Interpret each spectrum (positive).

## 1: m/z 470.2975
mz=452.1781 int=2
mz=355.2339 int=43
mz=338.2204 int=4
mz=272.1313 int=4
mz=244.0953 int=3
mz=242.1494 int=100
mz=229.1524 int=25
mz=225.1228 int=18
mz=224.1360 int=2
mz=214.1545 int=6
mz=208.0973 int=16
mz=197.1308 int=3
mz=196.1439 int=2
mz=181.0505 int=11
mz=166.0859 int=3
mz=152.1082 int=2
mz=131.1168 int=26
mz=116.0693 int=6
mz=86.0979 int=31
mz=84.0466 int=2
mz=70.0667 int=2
Likely formula C22H39N5O6 ([M+H]+, ion C22H40N5O6+). Eluted at 12.2 min.
Assigned peaks: m/z 208.0973 C11H14NO3+ | m/z 214.1545 C10H20N3O2+ | m/z 242.1494 C11H20N3O3+ | m/z 355.2339 C17H31N4O4+
Candidates for C22H39N5O6 [M+H]+, with the chance of each: CC(C)CC(N)C(=O)NC(CCC(N)=O)C(=O)NC(CC(C)C)C(=O)N1CCCC1C(=O)O (in silico) 0.06 | CCC(C)C(NC(=O)C(CCC(N)=O)NC(=O)C(N)CC(C)C)C(=O)N1CCCC1C(=O)O (in silico) 0.04 | not listed 0.90

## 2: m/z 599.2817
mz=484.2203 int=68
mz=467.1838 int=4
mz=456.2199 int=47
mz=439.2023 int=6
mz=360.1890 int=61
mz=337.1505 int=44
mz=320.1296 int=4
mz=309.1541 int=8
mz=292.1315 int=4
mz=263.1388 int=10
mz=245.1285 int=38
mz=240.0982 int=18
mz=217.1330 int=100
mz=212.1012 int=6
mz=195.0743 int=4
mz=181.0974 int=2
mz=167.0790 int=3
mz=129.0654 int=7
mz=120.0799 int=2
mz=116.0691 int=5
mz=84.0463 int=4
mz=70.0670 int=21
Likely formula C29H38N6O8 ([M+H]+, ion C29H39N6O8+). Eluted at 11.7 min.
Assigned peaks: m/z 129.0654 C5H9N2O2+ | m/z 240.0982 C10H14N3O4+ | m/z 245.1285 C14H17N2O2+ | m/z 263.1388 C14H19N2O3+ | m/z 337.1505 C15H21N4O5+ | m/z 360.1890 C14H26N5O6+ | m/z 484.2203 C24H30N5O6+
Candidates for C29H38N6O8 [M+H]+, with the chance of each: NC(=O)CCC(NC(=O)C1CCC(=O)N1)C(=O)N1CCCC1C(=O)NC(Cc1ccccc1)C(=O)N1CCCC1C(=O)O (in silico) 0.18 | not listed 0.82

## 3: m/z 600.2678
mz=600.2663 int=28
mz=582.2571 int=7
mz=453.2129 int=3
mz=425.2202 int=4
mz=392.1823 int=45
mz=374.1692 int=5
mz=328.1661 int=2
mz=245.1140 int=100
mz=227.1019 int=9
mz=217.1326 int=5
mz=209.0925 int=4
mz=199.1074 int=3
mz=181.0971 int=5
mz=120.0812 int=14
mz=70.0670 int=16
Likely formula C29H37N5O9 ([M+H]+, ion C29H38N5O9+). Eluted at 11.4 min.
Assigned peaks: m/z 120.0812 C8H10N+ | m/z 181.0971 C9H13N2O2+ | m/z 245.1140 C10H17N2O5+ | m/z 374.1692 C14H24N5O7+ | m/z 392.1823 C19H26N3O6+ | m/z 582.2571 C29H36N5O8+ | m/z 600.2663 C29H38N5O9+ precursor
Candidates for C29H37N5O9 [M+H]+, with the chance of each: O=C(O)CCC(NC(=O)C1CCCN1C(=O)C(Cc1ccccc1)NC(=O)C1CCCN1C(=O)C1CCC(=O)N1)C(=O)O (in silico) 0.15 | not listed 0.85

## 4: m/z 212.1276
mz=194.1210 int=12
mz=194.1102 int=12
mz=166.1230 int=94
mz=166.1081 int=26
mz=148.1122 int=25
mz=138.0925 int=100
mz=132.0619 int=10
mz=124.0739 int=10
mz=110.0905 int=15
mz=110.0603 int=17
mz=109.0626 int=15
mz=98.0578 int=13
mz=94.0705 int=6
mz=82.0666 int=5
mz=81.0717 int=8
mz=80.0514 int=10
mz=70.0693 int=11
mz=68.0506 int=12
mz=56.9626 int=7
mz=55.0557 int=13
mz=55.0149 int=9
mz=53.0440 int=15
Ion formula C11H18NO3+; adduct and structure open. Eluted at 11.6 min.
Assigned peaks: m/z 68.0506 C4H6N+ | m/z 110.0603 C6H8NO+ | m/z 138.0925 C8H12NO+ | m/z 148.1122 C10H14N+ | m/z 166.1230 C10H16NO+

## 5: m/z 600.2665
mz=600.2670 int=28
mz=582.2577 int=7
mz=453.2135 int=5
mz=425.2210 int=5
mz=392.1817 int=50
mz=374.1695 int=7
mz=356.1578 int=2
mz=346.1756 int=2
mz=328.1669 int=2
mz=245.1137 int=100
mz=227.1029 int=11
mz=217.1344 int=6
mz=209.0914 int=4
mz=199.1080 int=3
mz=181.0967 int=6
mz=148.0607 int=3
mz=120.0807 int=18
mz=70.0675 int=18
Likely formula C29H37N5O9 ([M+H]+, ion C29H38N5O9+). Eluted at 11.4 min.
Assigned peaks: m/z 120.0807 C8H10N+ | m/z 181.0967 C9H13N2O2+ | m/z 217.1344 C13H17N2O+ | m/z 227.1029 C10H15N2O4+ | m/z 245.1137 C10H17N2O5+ | m/z 392.1817 C19H26N3O6+ | m/z 582.2577 C29H36N5O8+ | m/z 600.2670 C29H38N5O9+ precursor
Candidates for C29H37N5O9 [M+H]+, with the chance of each: O=C(O)CCC(NC(=O)C1CCCN1C(=O)C(Cc1ccccc1)NC(=O)C1CCCN1C(=O)C1CCC(=O)N1)C(=O)O (in silico) 0.15 | not listed 0.85

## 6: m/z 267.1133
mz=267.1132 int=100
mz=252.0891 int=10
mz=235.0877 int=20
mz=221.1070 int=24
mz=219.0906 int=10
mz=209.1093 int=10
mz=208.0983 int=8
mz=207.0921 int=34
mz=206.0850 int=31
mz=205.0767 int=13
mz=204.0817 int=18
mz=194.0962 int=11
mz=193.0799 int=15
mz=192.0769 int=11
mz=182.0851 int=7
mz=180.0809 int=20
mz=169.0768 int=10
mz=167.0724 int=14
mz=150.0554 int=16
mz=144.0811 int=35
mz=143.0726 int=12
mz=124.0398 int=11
Likely formula C16H14N2O2 ([M+H]+, ion C16H15N2O2+). Eluted at 12.2 min.
Assigned peaks: m/z 124.0398 C6H6NO2+ | m/z 143.0726 C10H9N+• | m/z 144.0811 C10H10N+ | m/z 150.0554 C8H8NO2+ | m/z 167.0724 C12H9N+• | m/z 169.0768 C11H9N2+ | m/z 180.0809 C13H10N+ | m/z 182.0851 C12H10N2+• | m/z 194.0962 C14H12N+ | m/z 204.0817 C15H10N+ | m/z 205.0767 C14H9N2+ | m/z 206.0850 C14H10N2+• | m/z 207.0921 C14H11N2+ | m/z 209.1093 C14H13N2+ | m/z 221.1070 C15H13N2+ | m/z 235.0877 C15H11N2O+ | m/z 252.0891 C15H12N2O2+• | m/z 267.1132 C16H15N2O2+ precursor

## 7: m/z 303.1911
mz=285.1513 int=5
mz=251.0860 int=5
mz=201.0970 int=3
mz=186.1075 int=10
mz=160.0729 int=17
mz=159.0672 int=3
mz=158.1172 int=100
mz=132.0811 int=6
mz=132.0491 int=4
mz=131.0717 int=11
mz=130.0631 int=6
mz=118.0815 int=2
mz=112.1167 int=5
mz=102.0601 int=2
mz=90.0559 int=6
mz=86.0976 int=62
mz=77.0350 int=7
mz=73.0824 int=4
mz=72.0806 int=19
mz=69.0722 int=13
Likely formula C14H26N2O5 ([M+H]+, ion C14H27N2O5+). Eluted at 11.6 min.
Assigned peaks: m/z 72.0806 C4H10N+ | m/z 86.0976 C5H12N+ | m/z 90.0559 C3H8NO2+ | m/z 131.0717 C6H11O3+ | m/z 132.0811 C9H10N+ | m/z 158.1172 C8H16NO2+

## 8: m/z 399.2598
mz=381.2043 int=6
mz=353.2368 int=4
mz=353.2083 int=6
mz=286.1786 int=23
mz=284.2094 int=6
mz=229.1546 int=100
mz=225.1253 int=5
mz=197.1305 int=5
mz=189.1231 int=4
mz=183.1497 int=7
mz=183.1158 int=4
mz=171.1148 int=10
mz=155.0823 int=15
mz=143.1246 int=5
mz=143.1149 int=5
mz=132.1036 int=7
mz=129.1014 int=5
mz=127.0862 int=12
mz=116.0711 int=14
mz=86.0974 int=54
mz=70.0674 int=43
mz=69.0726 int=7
Likely formula C19H34N4O5 ([M+H]+, ion C19H35N4O5+). Class: Polypeptides. Eluted at 11.5 min.
Assigned peaks: m/z 86.0974 C5H12N+ | m/z 116.0711 C5H10NO2+ | m/z 127.0862 C6H11N2O+ | m/z 155.0823 C7H11N2O2+ | m/z 183.1497 C10H19N2O+ | m/z 189.1231 C8H17N2O3+ | m/z 225.1253 C11H17N2O3+ | m/z 229.1546 C11H21N2O3+ | m/z 353.2083 C18H29N2O5+
Candidates for C19H34N4O5 [M+H]+, with the chance of each: CC(C)CC(N)C(=O)NCC(=O)N1CCCC1C(=O)NC(CC(C)C)C(=O)O (in silico) 0.04 | CCC(C)C(NC(=O)C1CCCN1C(=O)CNC(=O)C(N)CC(C)C)C(=O)O (in silico) 0.03 | CCC(C)C(N)C(=O)NCC(=O)N1CCCC1C(=O)NC(CC(C)C)C(=O)O (in silico) 0.03 | not listed 0.90

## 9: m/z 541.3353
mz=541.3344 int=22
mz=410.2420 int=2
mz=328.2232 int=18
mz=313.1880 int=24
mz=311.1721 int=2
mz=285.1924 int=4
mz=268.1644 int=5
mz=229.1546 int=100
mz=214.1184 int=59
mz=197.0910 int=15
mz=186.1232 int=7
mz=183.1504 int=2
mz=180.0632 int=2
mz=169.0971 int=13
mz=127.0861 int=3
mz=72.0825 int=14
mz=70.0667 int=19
Likely formula C25H44N6O7 ([M+H]+, ion C25H45N6O7+). Eluted at 12.2 min.
Assigned peaks: m/z 169.0971 C8H13N2O2+ | m/z 214.1184 C9H16N3O3+ | m/z 229.1546 C11H21N2O3+ | m/z 313.1880 C14H25N4O4+ | m/z 328.2232 C16H30N3O4+ | m/z 541.3344 C25H45N6O7+ precursor

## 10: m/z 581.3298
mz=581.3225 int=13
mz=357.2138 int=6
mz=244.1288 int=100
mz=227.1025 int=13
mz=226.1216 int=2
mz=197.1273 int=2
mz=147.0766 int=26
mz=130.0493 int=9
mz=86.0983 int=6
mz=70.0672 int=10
Likely formula C27H44N6O8 ([M+H]+, ion C27H45N6O8+). Class: Polypeptides. Eluted at 12.1 min.
Assigned peaks: m/z 147.0766 C5H11N2O3+ | m/z 227.1025 C10H15N2O4+ | m/z 244.1288 C10H18N3O4+ | m/z 357.2138 C16H29N4O5+

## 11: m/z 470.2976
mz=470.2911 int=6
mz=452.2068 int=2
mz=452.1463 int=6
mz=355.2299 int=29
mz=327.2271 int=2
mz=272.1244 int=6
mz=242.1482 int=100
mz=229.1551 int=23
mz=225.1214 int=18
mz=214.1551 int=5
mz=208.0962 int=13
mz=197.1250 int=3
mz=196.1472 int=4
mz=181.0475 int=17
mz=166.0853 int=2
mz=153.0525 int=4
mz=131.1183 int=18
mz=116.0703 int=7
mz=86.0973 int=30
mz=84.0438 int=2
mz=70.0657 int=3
Likely formula C22H39N5O6 ([M+H]+, ion C22H40N5O6+). Eluted at 12.1 min.
Assigned peaks: m/z 86.0973 C5H12N+ | m/z 116.0703 C5H10NO2+ | m/z 131.1183 C6H15N2O+ | m/z 181.0475 C7H7N3O3+• | m/z 214.1551 C10H20N3O2+ | m/z 229.1551 C11H21N2O3+ | m/z 242.1482 C6H20N5O5+ | m/z 272.1244 C11H18N3O5+
Candidates for C22H39N5O6 [M+H]+, with the chance of each: CC(C)CC(N)C(=O)NC(CCC(N)=O)C(=O)NC(CC(C)C)C(=O)N1CCCC1C(=O)O (in silico) 0.06 | CCC(C)C(NC(=O)C(CCC(N)=O)NC(=O)C(N)CC(C)C)C(=O)N1CCCC1C(=O)O (in silico) 0.04 | not listed 0.90

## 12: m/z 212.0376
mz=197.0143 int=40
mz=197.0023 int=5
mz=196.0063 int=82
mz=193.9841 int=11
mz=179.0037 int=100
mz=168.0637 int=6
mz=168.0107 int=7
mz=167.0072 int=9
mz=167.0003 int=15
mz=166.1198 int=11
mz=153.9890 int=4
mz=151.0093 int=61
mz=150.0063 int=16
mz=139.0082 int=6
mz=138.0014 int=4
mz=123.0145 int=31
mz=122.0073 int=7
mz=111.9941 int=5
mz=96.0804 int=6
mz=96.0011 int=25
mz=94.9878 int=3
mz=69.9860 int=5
Likely formula C9H9NO3S ([M+H]+, ion C9H10NO3S+). Eluted at 11.9 min.
Assigned peaks: m/z 96.0804 C6H10N+ | m/z 122.0073 C6H4NS+ | m/z 123.0145 C6H5NS+• | m/z 151.0093 C7H5NOS+• | m/z 168.0107 C7H6NO2S+ | m/z 179.0037 C8H5NO2S+• | m/z 196.0063 C8H6NO3S+ | m/z 197.0143 C8H7NO3S+•

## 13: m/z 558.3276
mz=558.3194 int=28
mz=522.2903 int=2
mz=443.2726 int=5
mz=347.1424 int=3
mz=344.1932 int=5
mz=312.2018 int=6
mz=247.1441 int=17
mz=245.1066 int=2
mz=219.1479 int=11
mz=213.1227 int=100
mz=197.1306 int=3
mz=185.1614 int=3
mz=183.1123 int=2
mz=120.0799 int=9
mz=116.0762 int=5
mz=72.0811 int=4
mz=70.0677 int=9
Likely formula C29H43N5O6 ([M+H]+, ion C29H44N5O6+). Class: Polypeptides. Eluted at 11.4 min.
Assigned peaks: m/z 72.0811 C4H10N+ | m/z 247.1441 C14H19N2O2+ | m/z 344.1932 C14H26N5O5+
Candidates for C29H43N5O6 [M+H]+, with the chance of each: CC(C)C(NC(=O)C(N)Cc1ccccc1)C(=O)NC(C(=O)N1CCCC1C(=O)N1CCCC1C(=O)O)C(C)C (in silico) 0.16 | not listed 0.84

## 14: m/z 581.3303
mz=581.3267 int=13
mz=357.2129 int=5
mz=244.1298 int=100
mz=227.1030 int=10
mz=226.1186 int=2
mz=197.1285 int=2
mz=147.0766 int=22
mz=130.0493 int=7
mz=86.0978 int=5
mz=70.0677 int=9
Likely formula C27H44N6O8 ([M+H]+, ion C27H45N6O8+). Class: Polypeptides. Eluted at 12.2 min.
Assigned peaks: m/z 86.0978 C5H12N+ | m/z 130.0493 C5H8NO3+ | m/z 147.0766 C5H11N2O3+ | m/z 244.1298 C10H18N3O4+ | m/z 357.2129 C16H29N4O5+ | m/z 581.3267 C27H45N6O8+ precursor

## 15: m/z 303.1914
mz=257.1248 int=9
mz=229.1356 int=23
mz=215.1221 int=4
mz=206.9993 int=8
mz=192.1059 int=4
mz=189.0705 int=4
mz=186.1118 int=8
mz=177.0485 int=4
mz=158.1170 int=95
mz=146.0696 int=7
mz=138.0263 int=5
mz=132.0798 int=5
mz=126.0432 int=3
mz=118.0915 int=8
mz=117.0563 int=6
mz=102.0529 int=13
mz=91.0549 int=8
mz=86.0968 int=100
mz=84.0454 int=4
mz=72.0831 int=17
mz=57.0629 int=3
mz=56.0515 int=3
Likely formula C14H26N2O5 ([M+H]+, ion C14H27N2O5+). Eluted at 12.2 min.
Assigned peaks: m/z 84.0454 C4H6NO+ | m/z 86.0968 C5H12N+ | m/z 91.0549 C7H7+ | m/z 158.1170 C8H16NO2+ | m/z 186.1118 C9H16NO3+

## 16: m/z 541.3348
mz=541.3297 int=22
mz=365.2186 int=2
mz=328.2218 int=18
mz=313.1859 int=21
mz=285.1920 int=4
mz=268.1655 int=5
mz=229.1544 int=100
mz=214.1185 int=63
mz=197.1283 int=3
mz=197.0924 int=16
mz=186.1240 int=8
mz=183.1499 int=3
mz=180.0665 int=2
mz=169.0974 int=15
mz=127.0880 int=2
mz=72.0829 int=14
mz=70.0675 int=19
Likely formula C25H44N6O7 ([M+H]+, ion C25H45N6O7+). Eluted at 12.1 min.
Assigned peaks: m/z 169.0974 C8H13N2O2+ | m/z 186.1240 C8H16N3O2+ | m/z 197.0924 C9H13N2O3+ | m/z 214.1185 C9H16N3O3+ | m/z 229.1544 C11H21N2O3+ | m/z 268.1655 C13H22N3O3+ | m/z 541.3297 C25H45N6O7+ precursor

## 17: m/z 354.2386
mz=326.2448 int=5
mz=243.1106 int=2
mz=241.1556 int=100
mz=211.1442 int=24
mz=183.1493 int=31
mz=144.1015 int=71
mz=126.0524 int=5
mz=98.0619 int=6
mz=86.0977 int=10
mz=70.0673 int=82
Likely formula C18H31N3O4 ([M+H]+, ion C18H32N3O4+). Eluted at 11.6 min.
Assigned peaks: m/z 86.0977 C5H12N+ | m/z 144.1015 C7H14NO2+ | m/z 183.1493 C10H19N2O+ | m/z 211.1442 C11H19N2O2+ | m/z 241.1556 C12H21N2O3+ | m/z 326.2448 C17H32N3O3+

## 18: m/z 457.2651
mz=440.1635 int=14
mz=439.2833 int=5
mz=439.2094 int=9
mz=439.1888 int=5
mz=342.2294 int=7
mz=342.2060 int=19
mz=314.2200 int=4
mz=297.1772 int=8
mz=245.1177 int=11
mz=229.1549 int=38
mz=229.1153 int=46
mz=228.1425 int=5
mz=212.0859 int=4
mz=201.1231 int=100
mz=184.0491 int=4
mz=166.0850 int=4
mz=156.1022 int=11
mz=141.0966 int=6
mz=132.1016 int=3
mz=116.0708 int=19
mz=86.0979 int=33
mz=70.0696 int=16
Likely formula C21H36N4O7 ([M+H]+, ion C21H37N4O7+). Eluted at 12.1 min.
Assigned peaks: m/z 116.0708 C5H10NO2+ | m/z 156.1022 C8H14NO2+ | m/z 201.1231 C9H17N2O3+ | m/z 229.1153 C5H17N4O6+ | m/z 229.1549 C11H21N2O3+ | m/z 245.1177 C15H17O3+ | m/z 297.1772 C10H25N4O6+ | m/z 342.2294 C18H32NO5+

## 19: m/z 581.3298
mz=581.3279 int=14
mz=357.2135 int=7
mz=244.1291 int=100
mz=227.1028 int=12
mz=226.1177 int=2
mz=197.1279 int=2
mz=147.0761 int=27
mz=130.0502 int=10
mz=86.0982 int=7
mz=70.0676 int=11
Likely formula C27H44N6O8 ([M+H]+, ion C27H45N6O8+). Class: Polypeptides. Eluted at 12.2 min.
Assigned peaks: m/z 130.0502 C5H8NO3+ | m/z 147.0761 C5H11N2O3+ | m/z 227.1028 C10H15N2O4+ | m/z 244.1291 C10H18N3O4+ | m/z 357.2135 C16H29N4O5+ | m/z 581.3279 C27H45N6O8+ precursor

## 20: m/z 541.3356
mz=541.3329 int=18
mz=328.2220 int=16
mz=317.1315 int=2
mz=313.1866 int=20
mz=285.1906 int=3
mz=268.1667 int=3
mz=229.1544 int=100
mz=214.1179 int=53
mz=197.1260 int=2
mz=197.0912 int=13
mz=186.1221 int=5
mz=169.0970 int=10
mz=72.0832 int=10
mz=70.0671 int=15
Likely formula C25H44N6O7 ([M+H]+, ion C25H45N6O7+). Eluted at 12.2 min.
Assigned peaks: m/z 169.0970 C8H13N2O2+ | m/z 229.1544 C11H21N2O3+ | m/z 313.1866 C14H25N4O4+ | m/z 541.3329 C25H45N6O7+ precursor

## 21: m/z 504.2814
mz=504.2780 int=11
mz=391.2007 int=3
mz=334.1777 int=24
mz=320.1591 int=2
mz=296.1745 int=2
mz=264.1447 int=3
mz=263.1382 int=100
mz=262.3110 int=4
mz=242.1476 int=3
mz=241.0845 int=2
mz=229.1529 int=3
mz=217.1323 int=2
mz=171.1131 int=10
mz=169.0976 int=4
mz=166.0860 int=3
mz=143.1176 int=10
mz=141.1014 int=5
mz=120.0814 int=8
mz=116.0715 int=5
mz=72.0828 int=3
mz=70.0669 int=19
Likely formula C25H37N5O6 ([M+H]+, ion C25H38N5O6+). Eluted at 11.6 min.
Assigned peaks: m/z 116.0715 C5H10NO2+ | m/z 120.0814 C8H10N+ | m/z 143.1176 C7H15N2O+ | m/z 169.0976 C8H13N2O2+ | m/z 171.1131 C8H15N2O2+ | m/z 334.1777 C17H24N3O4+ | m/z 504.2780 C25H38N5O6+ precursor

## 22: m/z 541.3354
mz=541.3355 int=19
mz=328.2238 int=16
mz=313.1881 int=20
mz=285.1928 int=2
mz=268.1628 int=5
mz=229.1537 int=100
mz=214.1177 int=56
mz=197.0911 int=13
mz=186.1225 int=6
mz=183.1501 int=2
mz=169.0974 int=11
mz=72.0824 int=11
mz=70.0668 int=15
Likely formula C25H44N6O7 ([M+H]+, ion C25H45N6O7+). Eluted at 12.1 min.
Assigned peaks: m/z 169.0974 C8H13N2O2+ | m/z 268.1628 C8H22N5O5+ | m/z 313.1881 C14H25N4O4+ | m/z 328.2238 C16H30N3O4+ | m/z 541.3355 C25H45N6O7+ precursor

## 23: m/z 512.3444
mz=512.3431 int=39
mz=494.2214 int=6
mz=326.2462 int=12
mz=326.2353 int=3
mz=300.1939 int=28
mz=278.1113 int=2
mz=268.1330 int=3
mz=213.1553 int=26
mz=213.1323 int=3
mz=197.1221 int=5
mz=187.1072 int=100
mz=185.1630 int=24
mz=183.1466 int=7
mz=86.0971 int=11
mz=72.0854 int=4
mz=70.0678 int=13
Likely formula C25H45N5O6 ([M+H]+, ion C25H46N5O6+). Class: Polypeptides. Eluted at 12.0 min.
Assigned peaks: m/z 86.0971 C5H12N+ | m/z 512.3431 C25H46N5O6+ precursor

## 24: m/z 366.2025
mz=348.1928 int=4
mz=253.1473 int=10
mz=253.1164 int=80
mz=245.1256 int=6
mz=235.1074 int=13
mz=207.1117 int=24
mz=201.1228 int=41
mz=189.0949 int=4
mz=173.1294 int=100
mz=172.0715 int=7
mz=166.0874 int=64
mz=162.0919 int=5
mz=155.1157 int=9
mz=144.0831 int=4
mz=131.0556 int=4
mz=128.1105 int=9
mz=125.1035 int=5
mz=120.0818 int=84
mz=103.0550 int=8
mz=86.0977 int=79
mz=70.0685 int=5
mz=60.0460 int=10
Likely formula C18H27N3O5 ([M+H]+, ion C18H28N3O5+). Eluted at 11.6 min.
Assigned peaks: m/z 86.0977 C5H12N+ | m/z 103.0550 C8H7+ | m/z 120.0818 C8H10N+ | m/z 162.0919 C10H12NO+ | m/z 166.0874 C9H12NO2+ | m/z 172.0715 C6H10N3O3+ | m/z 173.1294 C8H17N2O2+ | m/z 201.1228 C9H17N2O3+ | m/z 235.1074 C12H15N2O3+ | m/z 348.1928 C18H26N3O4+
Candidates for C18H27N3O5 [M+H]+, with the chance of each: Ile-Ser-Phe, CCC(C)C(N)C(=O)NC(CO)C(=O)NC(Cc1ccccc1)C(=O)O 0.50 | Leu-Ser-Phe, CC(C)CC(N)C(=O)NC(CO)C(=O)NC(Cc1ccccc1)C(=O)O 0.12 | not listed 0.38

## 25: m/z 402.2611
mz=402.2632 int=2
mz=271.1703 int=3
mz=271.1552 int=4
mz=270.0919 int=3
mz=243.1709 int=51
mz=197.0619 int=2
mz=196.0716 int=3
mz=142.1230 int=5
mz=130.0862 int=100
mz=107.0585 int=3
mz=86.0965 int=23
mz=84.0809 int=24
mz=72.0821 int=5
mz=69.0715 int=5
Likely formula C19H35N3O6 ([M+H]+, ion C19H36N3O6+). Eluted at 11.5 min.
Assigned peaks: m/z 72.0821 C4H10N+ | m/z 84.0809 C5H10N+ | m/z 86.0965 C5H12N+ | m/z 130.0862 C6H12NO2+ | m/z 142.1230 C8H16NO+ | m/z 243.1709 C12H23N2O3+ | m/z 402.2632 C19H36N3O6+ precursor

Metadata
Source given for the study: vinegar
Mass spectrometer: Agilent 5977B,  TripleTOF5600
Run details: material: commercial vinegar
Title: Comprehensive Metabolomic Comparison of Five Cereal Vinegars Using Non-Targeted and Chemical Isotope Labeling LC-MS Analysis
Keywords: GC-MS, LC-MS
MassIVE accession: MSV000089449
